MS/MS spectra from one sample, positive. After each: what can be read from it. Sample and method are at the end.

{"spectrum": 1, "charge": "1+", "parentMz": 178.1229, "peaks": [[91.054,43,"C7H7+ (C4H9NO lost)"],[119.049,77,"C8H7O+ (C3H9N lost)"],[122.060,8,"C7H8NO+ (C4H8 lost)"],[150.055,12],[150.092,7,"C9H12NO+ (C2H4 lost)"],[160.076,4],[172.943,5],[172.953,6],[178.123,100,"C11H16NO+ (precursor)"]]}
Composition C11H16NO+; not identified further. Estimated probability 1.00. Retention time: 297 s.

{"spectrum": 2, "charge": "1+", "parentMz": 167.0688, "peaks": [[79.055,16,"C6H7+ (C3H4O3 lost)"],[91.054,13,"C7H7+ (C2H4O3 lost)"],[93.070,29,"C7H9+ (C2H2O3 lost)"],[95.049,16,"C6H7O+ (C3H4O2 lost)"],[97.065,12,"C6H9O+ (C3H2O2 lost)"],[103.054,8,"C8H7+ (CH2O2 + H2O lost)"],[107.049,14,"C7H7O+ (C2H4O2 lost)"],[107.086,8],[111.044,10,"C6H7O2+ (C3H4O lost)"],[111.081,11,"C7H11O+ (C2O2 lost)"],[121.029,7,"C7H5O2+ (C2H6O lost)"],[121.065,44,"C8H9O+ (CH2O2 lost)"],[123.044,8,"C7H7O2+ (C2H4O lost)"],[125.060,35,"C7H9O2+ (C2H2O lost)"],[139.076,16,"C8H11O2+ (CO lost)"],[149.024,10],[149.060,22,"C9H9O2+ (H2O lost)"],[167.070,100,"C9H11O3+ (precursor)"]]}
Composition C9H11O3+; not identified further. Estimated probability 0.92. Retention time: 298 s.

{"spectrum": 3, "charge": "1+", "parentMz": 183.0653, "peaks": [[81.070,29,"C6H9+"],[83.049,18,"C5H7O+"],[85.029,20,"C4H5O2+ (C5H6O2 lost)"],[95.049,70,"C6H7O+ (C3H4O3 lost)"],[99.044,20,"C5H7O2+ (C4H4O2 lost)"],[101.024,52,"C4H5O3+ (C5H6O lost)"],[109.029,29,"C6H5O2+ (C3H6O2 lost)"],[109.065,64,"C7H9O+ (C2H2O3 lost)"],[111.044,54,"C6H7O2+ (C3H4O2 lost)"],[113.060,32,"C6H9O2+ (C3H2O2 lost)"],[123.044,57,"C7H7O2+ (C2H4O2 lost)"],[132.959,20],[137.060,100,"C8H9O2+ (CH2O2 lost)"],[141.055,74,"C7H9O3+ (C2H2O lost)"],[155.975,17],[165.055,67,"C9H9O3+ (H2O lost)"],[173.012,28],[183.065,90,"C9H11O4+ (precursor)"]]}
Composition C9H11O4+; not identified further. Estimated probability 0.99. Retention time: 298 s.

{"spectrum": 4, "charge": "1+", "parentMz": 154.0864, "peaks": [[71.930,5],[80.050,12,"C5H6N+ (C3H6O2 lost)"],[87.044,18,"C4H7O2+ (C4H5N lost)"],[94.065,9,"C6H8N+ (C2H4O2 lost)"],[96.081,14,"C6H10N+ (C2H2O2 lost)"],[98.060,13,"C5H8NO+ (C3H4O lost)"],[108.045,16,"C6H6NO+ (C2H6O lost)"],[108.081,51,"C7H10N+ (CH2O2 lost)"],[109.065,5,"C7H9O+ (CH3NO lost)"],[110.060,13,"C6H8NO+ (C2H4O lost)"],[112.076,6,"C6H10NO+ (C2H2O lost)"],[113.964,4],[118.066,8,"C8H8N+ (2 H2O lost)"],[124.076,5,"C7H10NO+ (CH2O lost)"],[126.055,12,"C6H8NO2+ (C2H4 lost)"],[126.092,32,"C7H12NO+ (CO lost)"],[136.076,86,"C8H10NO+ (H2O lost)"],[154.086,100,"C8H12NO2+ (precursor)"]]}
Composition C8H12NO2+; not identified further. Estimated probability 1.00. Retention time: 299 s.

{"spectrum": 5, "charge": "1+", "parentMz": 222.1128, "peaks": [[91.054,40,"C7H7+"],[107.049,7,"C7H7O+"],[118.041,12,"C8H6O+•"],[119.049,67,"C8H7O+"],[135.044,38,"C8H7O2+ (C4H9NO lost)"],[163.039,17,"C9H7O3+ (C3H9N lost)"],[178.123,51,"C11H16NO+ (CO2 lost)"],[222.113,100,"C12H16NO3+ (precursor)"]]}
Composition C12H16NO3+; not identified further. Estimated probability 1.00. Retention time: 299 s.

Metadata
Organism: Solanum lycopersicum
Acquired on: Q Exactive
Study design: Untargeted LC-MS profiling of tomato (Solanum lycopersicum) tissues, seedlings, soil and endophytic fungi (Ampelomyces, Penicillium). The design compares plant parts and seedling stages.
Sample: material: Locular Tissue; method: Scherzo column, positive ESI, Q Exactive; extract: methanol-water (1:1)
Study: Tomato Endophyte Positive Mode
Keywords: Tomato, Endophyte
